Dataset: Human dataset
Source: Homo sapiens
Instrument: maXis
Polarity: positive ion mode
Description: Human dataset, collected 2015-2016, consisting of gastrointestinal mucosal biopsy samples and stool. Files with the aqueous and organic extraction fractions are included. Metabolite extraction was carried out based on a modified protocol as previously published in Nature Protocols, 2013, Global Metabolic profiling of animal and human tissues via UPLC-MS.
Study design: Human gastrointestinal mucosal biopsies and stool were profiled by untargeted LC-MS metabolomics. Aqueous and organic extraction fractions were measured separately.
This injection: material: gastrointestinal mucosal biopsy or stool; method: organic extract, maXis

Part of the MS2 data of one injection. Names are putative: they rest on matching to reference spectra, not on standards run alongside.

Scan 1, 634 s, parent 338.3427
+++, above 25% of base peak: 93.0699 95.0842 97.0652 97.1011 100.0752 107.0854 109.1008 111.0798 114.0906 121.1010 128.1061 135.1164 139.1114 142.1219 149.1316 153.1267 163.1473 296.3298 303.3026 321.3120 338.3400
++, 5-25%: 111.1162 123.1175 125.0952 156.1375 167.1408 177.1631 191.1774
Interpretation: The ion is C22H44NO+. (p = 1.00).
Peak assignments: m/z 338.3400 C22H44NO+ precursor | m/z 321.3120 C22H41O+ | m/z 303.3026 C22H39+ | m/z 296.3298 C20H42N+ | m/z 177.1631 C13H21+ | m/z 163.1473 C12H19+ | m/z 156.1375 C9H18NO+ | m/z 153.1267 C10H17O+ | m/z 149.1316 C11H17+ | m/z 142.1219 C8H16NO+ | m/z 139.1114 C9H15O+ | m/z 135.1164 C10H15+ | m/z 128.1061 C7H14NO+ | m/z 125.0952 C8H13O+ | m/z 123.1175 C9H15+ | m/z 121.1010 C9H13+ | m/z 114.0906 C6H12NO+ | m/z 111.1162 C8H15+ | m/z 111.0798 C7H11O+ | m/z 109.1008 C8H13+ | m/z 107.0854 C8H11+ | m/z 100.0752 C5H10NO+ | m/z 97.1011 C7H13+ | m/z 97.0652 C6H9O+ | m/z 95.0842 C7H11+ | m/z 93.0699 C7H9+

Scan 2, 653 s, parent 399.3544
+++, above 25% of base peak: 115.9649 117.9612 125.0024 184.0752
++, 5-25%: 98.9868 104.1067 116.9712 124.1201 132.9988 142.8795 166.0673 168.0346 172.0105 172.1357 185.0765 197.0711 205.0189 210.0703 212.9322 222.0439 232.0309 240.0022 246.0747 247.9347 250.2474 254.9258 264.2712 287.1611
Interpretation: Not annotated.

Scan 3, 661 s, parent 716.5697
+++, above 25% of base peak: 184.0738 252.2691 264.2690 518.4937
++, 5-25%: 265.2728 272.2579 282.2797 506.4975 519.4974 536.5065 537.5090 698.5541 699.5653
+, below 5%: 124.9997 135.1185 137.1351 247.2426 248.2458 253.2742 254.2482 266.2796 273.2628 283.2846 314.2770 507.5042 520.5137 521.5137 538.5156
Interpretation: C40H77NO9, [M+H]+: HexCer 34:1;O3 or an isomer (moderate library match). Only the total of carbons and double bonds is known.
Peak assignments: m/z 282.2797 C18H36NO+ | m/z 272.2579 C16H34NO2+ | m/z 264.2690 C18H34N+ | m/z 252.2691 C17H34N+

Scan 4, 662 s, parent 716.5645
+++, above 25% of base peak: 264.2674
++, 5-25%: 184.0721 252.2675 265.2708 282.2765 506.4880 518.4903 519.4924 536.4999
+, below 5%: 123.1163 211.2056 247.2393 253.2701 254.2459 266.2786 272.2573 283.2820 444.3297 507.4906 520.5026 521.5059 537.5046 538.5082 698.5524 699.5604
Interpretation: C40H78NO9+; most likely C40H77NO9 as [M+H]+. No structure assigned. (p = 1.00).
Peak assignments: m/z 698.5524 C40H76NO8+ | m/z 536.4999 C34H66NO3+ | m/z 520.5026 C34H66NO2+ | m/z 518.4903 C34H64NO2+ | m/z 506.4880 C33H64NO2+ | m/z 282.2765 C18H36NO+ | m/z 272.2573 C16H34NO2+ | m/z 264.2674 C18H34N+ | m/z 252.2675 C17H34N+

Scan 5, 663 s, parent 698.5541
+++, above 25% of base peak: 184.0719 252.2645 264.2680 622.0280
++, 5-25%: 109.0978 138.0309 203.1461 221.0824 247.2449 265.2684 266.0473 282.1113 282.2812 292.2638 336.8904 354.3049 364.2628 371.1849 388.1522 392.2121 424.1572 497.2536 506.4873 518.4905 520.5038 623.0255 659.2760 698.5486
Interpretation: Lipid: HexCer 18:1;O2/16:1 (C40H75NO8, [M+H]+).
Peak assignments: m/z 698.5486 C40H76NO8+ precursor | m/z 520.5038 C34H66NO2+ | m/z 518.4905 C34H64NO2+ | m/z 506.4873 C33H64NO2+ | m/z 364.2628 C25H34NO+ | m/z 292.2638 C19H34NO+ | m/z 264.2680 C18H34N+

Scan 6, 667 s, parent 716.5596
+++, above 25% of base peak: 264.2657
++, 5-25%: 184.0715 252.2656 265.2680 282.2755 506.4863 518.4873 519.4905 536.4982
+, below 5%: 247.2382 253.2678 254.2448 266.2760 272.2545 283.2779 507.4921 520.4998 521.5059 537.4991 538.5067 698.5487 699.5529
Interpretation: C40H78NO9+; most likely C40H77NO9 as [M+H]+. No structure assigned. Likely class: Sphingolipids. (p = 1.00).
Peak assignments: m/z 698.5487 C40H76NO8+ | m/z 536.4982 C34H66NO3+ | m/z 518.4873 C34H64NO2+ | m/z 264.2657 C18H34N+ | m/z 252.2656 C17H34N+

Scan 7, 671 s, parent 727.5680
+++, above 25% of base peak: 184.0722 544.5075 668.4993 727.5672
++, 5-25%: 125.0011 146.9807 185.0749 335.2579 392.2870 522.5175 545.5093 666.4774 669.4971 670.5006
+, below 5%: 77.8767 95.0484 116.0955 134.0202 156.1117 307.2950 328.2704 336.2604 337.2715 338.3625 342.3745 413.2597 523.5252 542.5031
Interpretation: The ion is C39H81N2NaO6P+. (p = 0.92).
Peak assignments: m/z 727.5672 C39H81N2NaO6P+ precursor | m/z 669.4971 C35H71N2NaO6P+ | m/z 668.4993 C36H72NNaO6P+

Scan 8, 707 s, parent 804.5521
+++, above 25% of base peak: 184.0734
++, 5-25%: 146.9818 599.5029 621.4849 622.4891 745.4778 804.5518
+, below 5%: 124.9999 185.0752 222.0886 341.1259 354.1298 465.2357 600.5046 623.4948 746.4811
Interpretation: [M+H]+ of PC 38:7, C46H78NO8P. (p = 0.94).
Peak assignments: m/z 804.5518 C46H79NO8P+ precursor | m/z 745.4778 C43H70O8P+ | m/z 599.5029 C39H67O4+

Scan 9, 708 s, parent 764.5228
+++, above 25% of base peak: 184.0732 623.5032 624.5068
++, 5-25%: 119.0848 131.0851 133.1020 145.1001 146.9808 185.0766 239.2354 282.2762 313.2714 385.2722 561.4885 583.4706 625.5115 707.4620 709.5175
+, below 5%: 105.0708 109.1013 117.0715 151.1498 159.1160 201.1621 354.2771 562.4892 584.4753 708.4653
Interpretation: The ion is C43H75NO8P+. (p = 0.99).
Peak assignments: m/z 709.5175 C41H74O7P+ | m/z 707.4620 C40H68O8P+ | m/z 623.5032 C41H67O4+ | m/z 313.2714 C19H37O3+ | m/z 282.2762 C18H36NO+ | m/z 239.2354 C16H31O+ | m/z 145.1001 C11H13+ | m/z 133.1020 C10H13+ | m/z 131.0851 C10H11+ | m/z 119.0848 C9H11+ | m/z 109.1013 C8H13+

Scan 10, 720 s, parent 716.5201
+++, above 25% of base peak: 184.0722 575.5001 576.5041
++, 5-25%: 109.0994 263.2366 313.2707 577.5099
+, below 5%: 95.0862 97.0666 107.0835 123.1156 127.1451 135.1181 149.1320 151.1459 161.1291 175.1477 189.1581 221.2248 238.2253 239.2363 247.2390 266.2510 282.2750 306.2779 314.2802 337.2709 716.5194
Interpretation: The ion is C39H75NO8P+. (p = 1.00).
Peak assignments: m/z 716.5194 C39H75NO8P+ precursor | m/z 575.5001 C37H67O4+ | m/z 337.2709 C21H37O3+ | m/z 313.2707 C19H37O3+ | m/z 306.2779 C20H36NO+ | m/z 263.2366 C18H31O+ | m/z 109.0994 C8H13+

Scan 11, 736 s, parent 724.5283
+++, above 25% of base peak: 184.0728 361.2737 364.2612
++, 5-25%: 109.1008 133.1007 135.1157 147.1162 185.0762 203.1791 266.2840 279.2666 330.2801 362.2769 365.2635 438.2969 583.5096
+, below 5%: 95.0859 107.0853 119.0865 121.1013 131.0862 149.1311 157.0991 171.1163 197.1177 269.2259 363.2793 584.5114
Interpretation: The ion is C41H75NO7P+. (p = 1.00).
Peak assignments: m/z 583.5096 C39H67O3+ | m/z 438.2969 C21H45NO6P+ | m/z 361.2737 C23H37O3+ | m/z 330.2801 C22H36NO+ | m/z 279.2666 C19H35O+ | m/z 269.2259 C20H29+ | m/z 266.2840 C18H36N+ | m/z 203.1791 C15H23+ | m/z 171.1163 C13H15+ | m/z 147.1162 C11H15+ | m/z 135.1157 C10H15+ | m/z 133.1007 C10H13+ | m/z 121.1013 C9H13+ | m/z 119.0865 C9H11+ | m/z 109.1008 C8H13+ | m/z 107.0853 C8H11+

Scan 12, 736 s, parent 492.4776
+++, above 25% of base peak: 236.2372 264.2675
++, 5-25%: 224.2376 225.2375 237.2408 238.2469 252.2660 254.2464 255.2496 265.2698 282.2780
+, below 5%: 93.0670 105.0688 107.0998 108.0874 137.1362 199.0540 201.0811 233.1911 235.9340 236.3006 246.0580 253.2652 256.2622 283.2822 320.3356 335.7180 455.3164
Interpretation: Cer 32:1;O2, C32H63NO3, [M+H-H2O]+; ceramide by its class-specific fragments. Sum composition; the individual chains are not resolved.
Peak assignments: m/z 282.2780 C18H36NO+ | m/z 264.2675 C18H34N+ | m/z 256.2622 C16H34NO+ | m/z 254.2464 C16H32NO+ | m/z 252.2660 C17H34N+ | m/z 236.2372 C16H30N+ | m/z 224.2376 C15H30N+ | m/z 105.0688 C8H9+

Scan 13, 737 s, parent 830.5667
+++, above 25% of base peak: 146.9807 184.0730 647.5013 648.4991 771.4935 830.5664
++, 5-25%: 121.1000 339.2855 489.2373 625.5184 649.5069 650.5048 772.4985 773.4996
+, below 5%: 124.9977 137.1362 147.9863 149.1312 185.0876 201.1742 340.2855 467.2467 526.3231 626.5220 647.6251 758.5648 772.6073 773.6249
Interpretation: The ion is C46H82NNaO8P+. Likely class: Glycerophospholipids. (p = 0.94).
Peak assignments: m/z 830.5664 C46H82NNaO8P+ precursor | m/z 771.4935 C43H73NaO8P+ | m/z 489.2373 C25H39NaO6P+ | m/z 149.1312 C11H17+ | m/z 146.9807 C2H5NaO4P+ | m/z 121.1000 C9H13+

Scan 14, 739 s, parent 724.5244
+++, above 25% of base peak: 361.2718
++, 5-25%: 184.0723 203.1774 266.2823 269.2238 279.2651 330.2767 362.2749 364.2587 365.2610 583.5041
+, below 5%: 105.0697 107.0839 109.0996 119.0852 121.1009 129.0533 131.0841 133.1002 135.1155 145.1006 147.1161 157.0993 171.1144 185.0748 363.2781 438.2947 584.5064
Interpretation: The ion is C41H75NO7P+. Likely class: Glycerophospholipids. (p = 1.00).
Peak assignments: m/z 583.5041 C39H67O3+ | m/z 364.2587 C18H39NO4P+ | m/z 361.2718 C23H37O3+ | m/z 330.2767 C22H36NO+ | m/z 279.2651 C19H35O+ | m/z 269.2238 C20H29+ | m/z 266.2823 C18H36N+ | m/z 203.1774 C15H23+ | m/z 147.1161 C11H15+ | m/z 135.1155 C10H15+ | m/z 133.1002 C10H13+ | m/z 129.0533 C6H9O3+ | m/z 119.0852 C9H11+ | m/z 107.0839 C8H11+

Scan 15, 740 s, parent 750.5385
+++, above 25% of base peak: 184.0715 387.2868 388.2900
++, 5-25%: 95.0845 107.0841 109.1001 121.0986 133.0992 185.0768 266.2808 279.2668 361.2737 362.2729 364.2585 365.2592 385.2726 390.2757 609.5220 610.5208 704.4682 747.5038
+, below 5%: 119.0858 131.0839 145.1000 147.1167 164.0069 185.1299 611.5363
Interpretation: The ion is C43H77NO7P+. Likely class: Glycerophospholipids. (p = 1.00).
Peak assignments: m/z 611.5363 C41H71O3+ | m/z 609.5220 C41H69O3+ | m/z 387.2868 C25H39O3+ | m/z 364.2585 C18H39NO4P+ | m/z 361.2737 C23H37O3+ | m/z 279.2668 C19H35O+ | m/z 147.1167 C11H15+ | m/z 145.1000 C11H13+ | m/z 131.0839 C10H11+ | m/z 119.0858 C9H11+ | m/z 109.1001 C8H13+ | m/z 107.0841 C8H11+ | m/z 95.0845 C7H11+

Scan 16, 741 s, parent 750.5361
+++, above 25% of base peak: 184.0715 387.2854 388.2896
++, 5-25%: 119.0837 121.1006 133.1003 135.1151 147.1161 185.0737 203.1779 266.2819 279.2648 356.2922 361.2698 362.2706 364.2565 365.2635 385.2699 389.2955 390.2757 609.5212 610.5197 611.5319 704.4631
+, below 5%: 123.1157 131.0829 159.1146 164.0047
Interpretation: The ion is C43H77NO7P+. (p = 1.00).
Peak assignments: m/z 609.5212 C41H69O3+ | m/z 387.2854 C25H39O3+ | m/z 361.2698 C23H37O3+ | m/z 356.2922 C24H38NO+ | m/z 279.2648 C19H35O+ | m/z 266.2819 C18H36N+ | m/z 203.1779 C15H23+ | m/z 147.1161 C11H15+ | m/z 135.1151 C10H15+ | m/z 133.1003 C10H13+ | m/z 123.1157 C9H15+ | m/z 121.1006 C9H13+ | m/z 119.0837 C9H11+

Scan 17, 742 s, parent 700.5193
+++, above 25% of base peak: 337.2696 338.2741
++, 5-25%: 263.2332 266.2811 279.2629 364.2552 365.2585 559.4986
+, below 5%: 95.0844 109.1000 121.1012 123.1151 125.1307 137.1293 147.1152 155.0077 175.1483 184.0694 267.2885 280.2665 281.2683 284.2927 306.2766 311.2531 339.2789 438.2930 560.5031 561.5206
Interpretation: C39H75NO7P+; most likely C39H74NO7P as [M+H]+. No structure assigned. (p = 0.93).
Peak assignments: m/z 337.2696 C21H37O3+ | m/z 266.2811 C18H36N+ | m/z 123.1151 C9H15+

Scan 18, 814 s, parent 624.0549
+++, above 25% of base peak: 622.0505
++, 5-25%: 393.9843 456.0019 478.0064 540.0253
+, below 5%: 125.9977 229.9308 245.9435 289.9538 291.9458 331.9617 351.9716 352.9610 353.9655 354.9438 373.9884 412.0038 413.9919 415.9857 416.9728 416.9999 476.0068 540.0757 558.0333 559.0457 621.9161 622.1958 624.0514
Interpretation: No confident match or formula.

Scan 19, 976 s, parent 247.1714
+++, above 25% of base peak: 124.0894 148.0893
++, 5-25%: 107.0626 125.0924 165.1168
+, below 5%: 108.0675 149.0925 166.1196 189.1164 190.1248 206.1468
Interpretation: Not annotated.

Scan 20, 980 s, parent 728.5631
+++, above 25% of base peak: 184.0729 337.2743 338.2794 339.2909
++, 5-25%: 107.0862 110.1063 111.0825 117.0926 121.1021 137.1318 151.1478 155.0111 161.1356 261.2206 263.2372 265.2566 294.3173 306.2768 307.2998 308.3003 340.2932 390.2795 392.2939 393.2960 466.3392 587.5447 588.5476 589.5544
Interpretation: The ion is C41H79NO7P+. Likely class: Glycerophospholipids. (p = 0.98).
Peak assignments: m/z 589.5544 C39H73O3+ | m/z 390.2795 C27H36NO+ | m/z 337.2743 C21H37O3+ | m/z 307.2998 C21H39O+ | m/z 306.2768 C20H36NO+ | m/z 263.2372 C18H31O+ | m/z 261.2206 C18H29O+ | m/z 151.1478 C11H19+ | m/z 137.1318 C10H17+ | m/z 107.0862 C8H11+
